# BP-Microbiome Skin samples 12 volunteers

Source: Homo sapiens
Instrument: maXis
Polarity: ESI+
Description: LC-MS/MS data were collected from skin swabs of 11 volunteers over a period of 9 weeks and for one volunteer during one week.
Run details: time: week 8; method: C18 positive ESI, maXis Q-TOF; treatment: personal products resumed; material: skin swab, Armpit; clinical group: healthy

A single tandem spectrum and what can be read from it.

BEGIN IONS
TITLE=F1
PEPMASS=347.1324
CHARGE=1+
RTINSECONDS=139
325.0083 8
322.8652 6
302.0657 5
293.2212 8
283.2687 7
282.8908 11
281.9587 7
278.8895 6
263.0952 5
258.1244 5
251.0923 8 C13H15O5+ loss of C2H8O4
232.1057 8
219.0655 8 C12H11O4+ loss of C3H12O5
196.0263 5
194.0607 6
188.0353 7
187.0960 9 C9H15O4+ loss of C6H8O5
186.0845 13
185.0807 100 C9H13O4+ loss of C6H10O5
170.0515 10
162.0094 6
161.2109 6
154.0594 7
153.0540 14 C8H9O3+ loss of C7H14O6
145.0474 3
125.0640 9
110.0364 6
96.9935 7
90.0715 4
END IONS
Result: C15H23O9+; most likely C15H22O9 as [M+H]+. No structure assigned. (p = 0.93)
